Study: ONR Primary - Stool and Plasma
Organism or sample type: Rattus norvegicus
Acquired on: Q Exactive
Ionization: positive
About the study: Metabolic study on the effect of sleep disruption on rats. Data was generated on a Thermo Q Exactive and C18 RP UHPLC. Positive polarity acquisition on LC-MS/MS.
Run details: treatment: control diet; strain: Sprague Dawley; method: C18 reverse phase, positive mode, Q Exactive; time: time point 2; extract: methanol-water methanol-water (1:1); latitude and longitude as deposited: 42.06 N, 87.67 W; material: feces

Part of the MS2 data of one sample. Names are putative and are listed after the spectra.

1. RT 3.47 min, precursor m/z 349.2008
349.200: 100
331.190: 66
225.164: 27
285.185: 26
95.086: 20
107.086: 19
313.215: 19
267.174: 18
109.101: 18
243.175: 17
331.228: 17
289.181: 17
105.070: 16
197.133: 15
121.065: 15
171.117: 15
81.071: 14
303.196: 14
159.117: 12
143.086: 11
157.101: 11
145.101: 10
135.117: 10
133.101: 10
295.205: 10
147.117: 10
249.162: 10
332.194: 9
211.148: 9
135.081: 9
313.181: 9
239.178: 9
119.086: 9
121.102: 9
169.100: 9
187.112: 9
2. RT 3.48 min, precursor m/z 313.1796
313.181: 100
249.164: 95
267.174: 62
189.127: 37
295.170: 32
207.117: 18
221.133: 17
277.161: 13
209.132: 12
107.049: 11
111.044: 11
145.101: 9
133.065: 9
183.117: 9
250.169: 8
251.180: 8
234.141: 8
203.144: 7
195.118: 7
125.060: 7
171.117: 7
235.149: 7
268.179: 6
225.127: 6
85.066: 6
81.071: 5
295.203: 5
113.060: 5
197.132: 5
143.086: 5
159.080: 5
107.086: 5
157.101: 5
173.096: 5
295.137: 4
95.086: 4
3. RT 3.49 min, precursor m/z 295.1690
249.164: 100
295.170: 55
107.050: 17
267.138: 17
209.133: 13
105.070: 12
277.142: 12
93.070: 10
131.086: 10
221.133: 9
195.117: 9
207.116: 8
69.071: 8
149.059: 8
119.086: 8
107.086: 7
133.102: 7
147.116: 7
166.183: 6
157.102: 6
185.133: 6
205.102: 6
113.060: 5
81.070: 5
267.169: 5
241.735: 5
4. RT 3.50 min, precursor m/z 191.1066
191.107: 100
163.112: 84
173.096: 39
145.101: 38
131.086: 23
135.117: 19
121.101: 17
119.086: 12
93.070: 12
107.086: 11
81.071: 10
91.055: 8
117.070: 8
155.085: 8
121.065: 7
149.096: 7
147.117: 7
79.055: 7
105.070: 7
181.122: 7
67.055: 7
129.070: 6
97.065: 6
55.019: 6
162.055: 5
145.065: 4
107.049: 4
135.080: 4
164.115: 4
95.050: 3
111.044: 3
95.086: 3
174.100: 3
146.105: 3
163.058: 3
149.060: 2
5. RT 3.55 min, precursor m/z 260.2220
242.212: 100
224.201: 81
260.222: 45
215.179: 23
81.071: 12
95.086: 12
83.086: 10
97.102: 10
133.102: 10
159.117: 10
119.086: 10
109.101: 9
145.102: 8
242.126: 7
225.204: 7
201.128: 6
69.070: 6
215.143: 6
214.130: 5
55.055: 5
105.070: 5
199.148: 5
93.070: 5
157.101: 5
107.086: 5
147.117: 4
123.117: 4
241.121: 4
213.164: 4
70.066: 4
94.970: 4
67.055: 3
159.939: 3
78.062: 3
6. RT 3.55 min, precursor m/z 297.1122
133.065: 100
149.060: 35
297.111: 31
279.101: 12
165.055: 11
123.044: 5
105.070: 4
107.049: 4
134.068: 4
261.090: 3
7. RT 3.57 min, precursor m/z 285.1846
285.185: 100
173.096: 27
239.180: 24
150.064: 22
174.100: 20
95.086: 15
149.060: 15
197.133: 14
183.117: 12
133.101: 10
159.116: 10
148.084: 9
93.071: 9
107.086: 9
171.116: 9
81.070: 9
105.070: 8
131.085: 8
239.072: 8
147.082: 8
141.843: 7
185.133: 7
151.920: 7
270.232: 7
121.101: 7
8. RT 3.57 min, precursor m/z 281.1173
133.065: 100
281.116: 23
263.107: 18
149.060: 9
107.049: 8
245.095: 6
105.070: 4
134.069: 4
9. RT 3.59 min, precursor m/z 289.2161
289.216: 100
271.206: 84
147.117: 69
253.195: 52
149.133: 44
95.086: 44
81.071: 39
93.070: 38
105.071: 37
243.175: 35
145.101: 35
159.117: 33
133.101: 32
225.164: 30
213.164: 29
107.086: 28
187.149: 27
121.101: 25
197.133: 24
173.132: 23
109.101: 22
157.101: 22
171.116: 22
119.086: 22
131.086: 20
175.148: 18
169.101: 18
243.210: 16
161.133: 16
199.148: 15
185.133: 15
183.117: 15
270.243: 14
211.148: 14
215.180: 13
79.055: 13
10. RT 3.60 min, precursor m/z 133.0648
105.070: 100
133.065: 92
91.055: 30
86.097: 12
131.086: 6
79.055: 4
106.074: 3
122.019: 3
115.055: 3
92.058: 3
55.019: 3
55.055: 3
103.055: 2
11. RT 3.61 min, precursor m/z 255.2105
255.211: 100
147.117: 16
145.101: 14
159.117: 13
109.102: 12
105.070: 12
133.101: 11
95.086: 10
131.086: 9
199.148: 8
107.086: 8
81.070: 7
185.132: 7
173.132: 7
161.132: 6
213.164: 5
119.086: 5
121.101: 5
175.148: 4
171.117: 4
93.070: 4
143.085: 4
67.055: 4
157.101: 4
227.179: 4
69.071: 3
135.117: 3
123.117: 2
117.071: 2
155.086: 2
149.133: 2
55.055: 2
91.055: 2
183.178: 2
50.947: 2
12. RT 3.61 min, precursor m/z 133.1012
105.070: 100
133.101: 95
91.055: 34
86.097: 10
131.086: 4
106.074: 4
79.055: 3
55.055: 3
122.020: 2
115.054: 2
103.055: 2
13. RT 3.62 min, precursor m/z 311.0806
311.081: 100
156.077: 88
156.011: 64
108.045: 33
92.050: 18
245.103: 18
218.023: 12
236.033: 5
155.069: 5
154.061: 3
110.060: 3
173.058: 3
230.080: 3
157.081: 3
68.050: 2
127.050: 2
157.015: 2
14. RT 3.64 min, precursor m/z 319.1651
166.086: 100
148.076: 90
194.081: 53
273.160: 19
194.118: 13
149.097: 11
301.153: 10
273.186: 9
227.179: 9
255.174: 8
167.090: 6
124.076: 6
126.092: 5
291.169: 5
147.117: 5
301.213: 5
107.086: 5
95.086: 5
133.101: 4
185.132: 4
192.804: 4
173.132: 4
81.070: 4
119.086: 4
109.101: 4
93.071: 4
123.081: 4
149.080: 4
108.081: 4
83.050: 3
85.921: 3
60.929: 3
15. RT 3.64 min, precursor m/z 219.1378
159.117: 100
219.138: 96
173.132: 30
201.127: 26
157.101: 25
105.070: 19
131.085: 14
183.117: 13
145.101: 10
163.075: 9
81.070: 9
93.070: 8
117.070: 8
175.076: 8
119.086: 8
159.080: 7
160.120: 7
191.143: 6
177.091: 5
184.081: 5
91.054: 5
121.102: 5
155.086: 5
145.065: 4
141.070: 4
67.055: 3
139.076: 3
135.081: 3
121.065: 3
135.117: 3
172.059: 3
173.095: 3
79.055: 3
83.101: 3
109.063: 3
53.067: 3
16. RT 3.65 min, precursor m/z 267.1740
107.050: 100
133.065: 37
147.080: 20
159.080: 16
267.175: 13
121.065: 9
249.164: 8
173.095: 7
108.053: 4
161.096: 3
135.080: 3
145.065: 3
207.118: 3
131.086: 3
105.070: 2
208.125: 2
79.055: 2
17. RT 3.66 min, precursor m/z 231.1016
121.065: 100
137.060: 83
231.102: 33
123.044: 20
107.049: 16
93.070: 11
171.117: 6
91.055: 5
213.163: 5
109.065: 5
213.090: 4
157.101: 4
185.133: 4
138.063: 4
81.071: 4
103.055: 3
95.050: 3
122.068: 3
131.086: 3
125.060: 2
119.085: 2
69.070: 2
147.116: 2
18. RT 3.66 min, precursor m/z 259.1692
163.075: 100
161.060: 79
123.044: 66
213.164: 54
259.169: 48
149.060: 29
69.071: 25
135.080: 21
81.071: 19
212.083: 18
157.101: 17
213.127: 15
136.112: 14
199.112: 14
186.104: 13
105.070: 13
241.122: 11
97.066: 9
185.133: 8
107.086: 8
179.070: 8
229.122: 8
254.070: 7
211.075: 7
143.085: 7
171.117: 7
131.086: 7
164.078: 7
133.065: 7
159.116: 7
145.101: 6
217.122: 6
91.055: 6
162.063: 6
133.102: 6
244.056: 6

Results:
1 (349.2008): Composition C20H29O5+; not identified further. (p = 1.00).
Assigned peaks: 81.071 C6H9+ | 95.086 C7H11+ | 105.070 C8H9+ | 107.086 C8H11+ | 109.101 C8H13+ | 119.086 C9H11+ | 121.065 C8H9O+ | 121.102 C9H13+ | 133.101 C10H13+ | 135.081 C9H11O+ | 135.117 C10H15+ | 143.086 C11H11+ | 145.101 C11H13+ | 147.117 C11H15+ | 157.101 C12H13+ | 159.117 C12H15+ | 171.117 C13H15+ | 187.112 C13H15O+ | 197.133 C15H17+ | 211.148 C16H19+ | 225.164 C17H21+ | 243.175 C17H23O+ | 267.174 C19H23O+ (loss of CH6O4) | 285.185 C19H25O2+ (loss of CH2O2 + H2O) | 289.181 C18H25O3+ (loss of C2H4O2) | 303.196 C19H27O3+ (loss of CH2O2) | 313.181 C20H25O3+ (loss of 2 H2O) | 331.190 C20H27O4+ (loss of H2O) | 349.200 precursor
2 (313.1796): Composition C20H25O3+; not identified further. (p = 1.00).
Assigned peaks: 81.071 C6H9+ | 85.066 C5H9O+ | 95.086 C7H11+ | 107.049 C7H7O+ | 107.086 C8H11+ | 111.044 C6H7O2+ | 113.060 C6H9O2+ | 125.060 C7H9O2+ | 133.065 C9H9O+ | 143.086 C11H11+ | 145.101 C11H13+ | 157.101 C12H13+ | 159.080 C11H11O+ | 171.117 C13H15+ | 173.096 C12H13O+ | 183.117 C14H15+ | 189.127 C13H17O+ | 195.118 C15H15+ | 197.132 C15H17+ | 203.144 C14H19O+ | 207.117 C16H15+ | 209.132 C16H17+ | 221.133 C17H17+ (loss of C3H8O3) | 225.127 C16H17O+ (loss of C4H8O2) | 235.149 C18H19+ (loss of C2H6O3) | 249.164 C19H21+ (loss of CH2O2 + H2O) | 251.180 C19H23+ (loss of CH2O3) | 267.174 C19H23O+ (loss of CH2O2) | 295.170 C20H23O2+ (loss of H2O) | 313.181 precursor
3 (295.1690): Composition C20H23O2+; not identified further.
Assigned peaks: 69.071 C5H9+ | 81.070 C6H9+ | 93.070 C7H9+ | 105.070 C8H9+ | 107.050 C7H7O+ | 107.086 C8H11+ | 113.060 C6H9O2+ | 119.086 C9H11+ | 131.086 C10H11+ | 133.102 C10H13+ | 147.116 C11H15+ | 149.059 C9H9O2+ | 157.102 C12H13+ | 185.133 C14H17+ | 195.117 C15H15+ | 205.102 C16H13+ (loss of C4H10O2) | 207.116 C16H15+ (loss of C4H8O2) | 209.133 C16H17+ (loss of C4H6O2) | 221.133 C17H17+ (loss of C3H6O2) | 249.164 C19H21+ (loss of CH2O2) | 267.138 C18H19O2+ (loss of C2H4) | 295.170 precursor
4 (191.1066): Composition C12H15O2+; not identified further.
Assigned peaks: 55.019 C3H3O+ | 67.055 C5H7+ | 79.055 C6H7+ | 81.071 C6H9+ | 91.055 C7H7+ | 93.070 C7H9+ (loss of C5H6O2) | 95.050 C6H7O+ (loss of C6H8O) | 97.065 C6H9O+ (loss of C6H6O) | 105.070 C8H9+ (loss of C4H6O2) | 107.049 C7H7O+ (loss of C5H8O) | 107.086 C8H11+ (loss of C4H4O2) | 117.070 C9H9+ (loss of C3H6O2) | 119.086 C9H11+ (loss of C3H4O2) | 121.065 C8H9O+ (loss of C4H6O) | 121.101 C9H13+ (loss of C3H2O2) | 129.070 C10H9+ (loss of C2H6O2) | 131.086 C10H11+ (loss of C2H4O2) | 135.080 C9H11O+ (loss of C3H4O) | 135.117 C10H15+ (loss of C2O2) | 145.065 C10H9O+ (loss of C2H6O) | 145.101 C11H13+ (loss of CH2O2) | 147.117 C11H15+ (loss of CO2) | 149.096 C10H13O+ (loss of C2H2O) | 155.085 C12H11+ (loss of 2 H2O) | 163.112 C11H15O+ (loss of CO) | 173.096 C12H13O+ (loss of H2O) | 191.107 precursor
5 (260.2220): Ion C14H30NO3+, likely [M+H]+ of C14H29NO3; structure open. Likely class: Fatty Acyls. (p = 0.97).
Assigned peaks: 55.055 C4H7+ | 69.070 C5H9+ | 81.071 C6H9+ | 83.086 C6H11+ | 93.070 C7H9+ | 95.086 C7H11+ | 97.102 C7H13+ | 105.070 C8H9+ | 107.086 C8H11+ | 109.101 C8H13+ | 119.086 C9H11+ | 123.117 C9H15+ | 133.102 C10H13+ | 147.117 C11H15+ | 224.201 C14H26NO+ (loss of 2 H2O) | 242.212 C14H28NO2+ (loss of H2O) | 260.222 precursor
6 (297.1122): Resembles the [M+H-H2O]+ spectrum of Enterolactone (O=C1OCC(Cc2cccc(O)c2)C1Cc1cccc(O)c1, m/z 281.1172); the precursor differs by +O. That gives C18H17O4+. Likely change: an extra oxygen (hydroxylated or oxidized form). The formula is firmer than the structure.
Assigned peaks: 105.070 C8H9+ | 107.049 C7H7O+ | 123.044 C7H7O2+ | 133.065 C9H9O+ | 149.060 C9H9O2+ | 165.055 C9H9O3+ | 279.101 C18H15O3+ (loss of H2O) | 297.111 precursor
7 (285.1846): Composition C19H25O2+; not identified further. (p = 0.97).
Structure candidates for C19H24O2 [M+H]+, most likely first: androst-4,9(11)-dien-3,17-dione, CC12CCC(=O)C=C1CCC1C2=CCC2(C)C(=O)CCC12, p=0.32 | CC12C=CCC=C1CCC1C2CCC2(C=O)C(=O)CCC12, p=0.10 | CC1CC2C(=C3CCC(=O)C=C31)CCC1(C)C(=O)CCC21, p=0.06 | not listed, p=0.52
Assigned peaks: 81.070 C6H9+ | 93.071 C7H9+ | 95.086 C7H11+ | 105.070 C8H9+ | 107.086 C8H11+ | 121.101 C9H13+ | 131.085 C10H11+ | 133.101 C10H13+ | 149.060 C9H9O2+ | 159.116 C12H15+ | 173.096 C12H13O+ | 183.117 C14H15+ | 185.133 C14H17+ | 197.133 C15H17+ (loss of C4H8O2) | 239.180 C18H23+ (loss of CH2O2) | 285.185 precursor
8 (281.1173): Composition C18H17O3+; not identified further. Likely class: Furanoid lignans. (p = 0.98).
Structure candidates for C18H18O4 [M+H-H2O]+, most likely first: Enterolactone, O=C1OCC(Cc2cccc(O)c2)C1Cc1cccc(O)c1, p=0.30 | not listed, p=0.70
Assigned peaks: 105.070 C8H9+ | 107.049 C7H7O+ | 133.065 C9H9O+ | 149.060 C9H9O2+ | 263.107 C18H15O2+ (loss of H2O) | 281.116 precursor
9 (289.2161): Composition C19H29O2+; not identified further. (p = 1.00).
Structure candidates, most likely first: CC12CC(O)C3C(CCC4CC(O)CCC43C)C1CCC2=O as [M+H-H2O]+, p=0.17 | Dehydroepiandrosterone, CC12CCC3C(CC=C4CC(O)CCC43C)C1CCC2=O as [M+H]+, p=0.13 | CC12CC(=O)C3C(CCC4CCCCC43C)C1CCC2=O as [M+H]+, p=0.08 | CC12CCCC1C1CCC3CC(=O)CCC3(C)C1C(=O)C2 as [M+H]+ (in silico), p=0.03 | not listed, p=0.59
Assigned peaks: 79.055 C6H7+ | 81.071 C6H9+ | 93.070 C7H9+ | 95.086 C7H11+ | 105.071 C8H9+ | 107.086 C8H11+ | 109.101 C8H13+ | 119.086 C9H11+ | 121.101 C9H13+ | 131.086 C10H11+ | 133.101 C10H13+ | 145.101 C11H13+ | 147.117 C11H15+ | 149.133 C11H17+ | 157.101 C12H13+ | 159.117 C12H15+ | 161.133 C12H17+ | 171.116 C13H15+ | 173.132 C13H17+ | 175.148 C13H19+ | 185.133 C14H17+ | 187.149 C14H19+ | 199.148 C15H19+ (loss of C4H10O2) | 211.148 C16H19+ (loss of C3H10O2) | 213.164 C16H21+ (loss of C3H8O2) | 215.180 C16H23+ (loss of C3H6O2) | 225.164 C17H21+ (loss of C2H8O2) | 243.175 C17H23O+ (loss of C2H6O) | 243.210 C18H27+ (loss of CH2O2) | 253.195 C19H25+ (loss of 2 H2O) | 271.206 C19H27O+ (loss of H2O) | 289.216 precursor
10 (133.0648): [M+H]+, C9H8O, C(C=O)=Cc1ccccc1, cinnamaldehyde [level 2]. Belongs to Phenylpropanoids and polyketides / Cinnamaldehydes. Co-elutes with 6, which gives this ion as a fragment: possibly formed in the source.
Assigned peaks: 55.019 C3H3O+ (loss of C6H6) | 79.055 C6H7+ (loss of C3H2O) | 91.055 C7H7+ benzyl/tropylium | 103.055 C8H7+ (loss of CH2O) | 105.070 C8H9+ (loss of CO) | 115.055 C9H7+ (loss of H2O) | 133.065 precursor
11 (255.2105): Ion C19H27+, likely [M+H-2H2O]+ of C19H30O2; structure open.
Structure candidates for C19H30O2 [M+H-2H2O]+, most likely first: CC12C=CCC1C1C(O)CC3CC(O)CCC3(C)C1CC2, p=0.08 | CC12CCC3C(CCC4CC(O)CCC43C)C1C=CC2O (in silico), p=0.03 | not listed, p=0.89
Assigned peaks: 55.055 C4H7+ | 67.055 C5H7+ | 69.071 C5H9+ | 81.070 C6H9+ | 91.055 C7H7+ | 93.070 C7H9+ | 95.086 C7H11+ | 105.070 C8H9+ | 107.086 C8H11+ | 109.102 C8H13+ | 117.071 C9H9+ | 119.086 C9H11+ | 121.101 C9H13+ | 123.117 C9H15+ | 131.086 C10H11+ | 133.101 C10H13+ | 135.117 C10H15+ | 143.085 C11H11+ | 145.101 C11H13+ | 147.117 C11H15+ | 149.133 C11H17+ | 155.086 C12H11+ | 157.101 C12H13+ (loss of C7H14) | 159.117 C12H15+ (loss of C7H12) | 161.132 C12H17+ (loss of C7H10) | 171.117 C13H15+ (loss of C6H12) | 173.132 C13H17+ (loss of C6H10) | 175.148 C13H19+ (loss of C6H8) | 185.132 C14H17+ (loss of C5H10) | 199.148 C15H19+ (loss of C4H8) | 213.164 C16H21+ (loss of C3H6) | 227.179 C17H23+ (loss of C2H4) | 255.211 precursor
12 (133.1012): Precursor ion composition C10H13+; no structure assigned. May be an in-source fragment of 9.
Assigned peaks: 91.055 C7H7+ (loss of C3H6) | 105.070 C8H9+ (loss of C2H4) | 133.101 precursor
13 (311.0806): [M+H]+ of Sulfadimethoxine (C12H14N4O4S); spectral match. S(=O)(=O)(Nc1cc(OC)nc(OC)n1)c1ccc(N)cc1 The spectrum does not separate it from Sulfadoxine (COc1ncnc(NS(=O)(=O)c2ccc(N)cc2)c1OC).
Assigned peaks: 92.050 C6H6N+ | 108.045 C6H6NO+ | 110.060 C6H8NO+ | 127.050 C5H7N2O2+ | 154.061 C6H8N3O2+ | 156.011 C6H6NO2S+ | 156.077 C6H10N3O2+ | 218.023 C6H8N3O4S+ (loss of C6H7N) | 245.103 C12H13N4O2+ (loss of H2O2S) | 311.081 precursor
14 (319.1651): Ion C17H23N2O4+, likely [M+H]+ of C17H22N2O4; structure open. (p = 0.91).
Assigned peaks: 81.070 C6H9+ | 95.086 C7H11+ | 107.086 C8H11+ | 119.086 C9H11+ | 124.076 C7H10NO+ | 126.092 C7H12NO+ | 133.101 C10H13+ | 147.117 C11H15+ | 148.076 C9H10NO+ | 149.097 C10H13O+ | 166.086 C9H12NO2+ | 173.132 C13H17+ | 185.132 C14H17+ | 194.081 C10H12NO3+ | 194.118 C11H16NO2+ | 273.160 C16H21N2O2+ (loss of CH2O2)
15 (219.1378): Composition C14H19O2+; not identified further. (p = 1.00).
Assigned peaks: 81.070 C6H9+ | 91.054 C7H7+ | 93.070 C7H9+ | 105.070 C8H9+ | 117.070 C9H9+ | 119.086 C9H11+ | 121.102 C9H13+ (loss of C5H6O2) | 131.085 C10H11+ (loss of C4H8O2) | 145.065 C10H9O+ (loss of C4H10O) | 145.101 C11H13+ (loss of C3H6O2) | 155.086 C12H11+ (loss of C2H8O2) | 157.101 C12H13+ (loss of C2H6O2) | 159.080 C11H11O+ (loss of C3H8O) | 159.117 C12H15+ (loss of C2H4O2) | 163.075 C10H11O2+ (loss of C4H8) | 173.132 C13H17+ (loss of CH2O2) | 175.076 C11H11O2+ (loss of C3H8) | 177.091 C11H13O2+ (loss of C3H6) | 183.117 C14H15+ (loss of 2 H2O) | 191.143 C13H19O+ (loss of CO) | 201.127 C14H17O+ (loss of H2O) | 219.138 precursor
16 (267.1740): Ion formula probably C19H23O+.
Assigned peaks: 107.050 C7H7O+ | 121.065 C8H9O+ | 133.065 C9H9O+ | 147.080 C10H11O+ | 159.080 C11H11O+ | 173.095 C12H13O+ (loss of C7H10) | 249.164 C19H21+ (loss of H2O) | 267.175 precursor
17 (231.1016): Tentative: Dihydroresveratrol (C14H14O3, [M+H]+), Oc1ccc(CCc2cc(O)cc(O)c2)cc1, or a close isomer.
Assigned peaks: 107.049 C7H7O+ | 121.065 C8H9O+ | 125.060 C7H9O2+ | 137.060 C8H9O2+ (loss of C6H6O) | 213.090 C14H13O2+ (loss of H2O) | 231.102 precursor
18 (259.1692): Composition C17H23O2+; not identified further. (p = 0.99).
Assigned peaks: 69.071 C5H9+ | 81.071 C6H9+ | 91.055 C7H7+ | 97.066 C6H9O+ | 105.070 C8H9+ | 107.086 C8H11+ | 123.044 C7H7O2+ | 131.086 C10H11+ | 133.065 C9H9O+ | 133.102 C10H13+ | 135.080 C9H11O+ | 143.085 C11H11+ | 145.101 C11H13+ | 149.060 C9H9O2+ | 157.101 C12H13+ | 159.116 C12H15+ | 161.060 C10H9O2+ (loss of C7H14) | 163.075 C10H11O2+ (loss of C7H12) | 171.117 C13H15+ (loss of C4H8O2) | 185.133 C14H17+ (loss of C3H6O2) | 186.104 C13H14O+• | 199.112 C14H15O+ (loss of C3H8O) | 213.127 C15H17O+ (loss of C2H6O) | 213.164 C16H21+ (loss of CH2O2) | 217.122 C14H17O2+ (loss of C3H6) | 229.122 C15H17O2+ (loss of C2H6) | 259.169 precursor
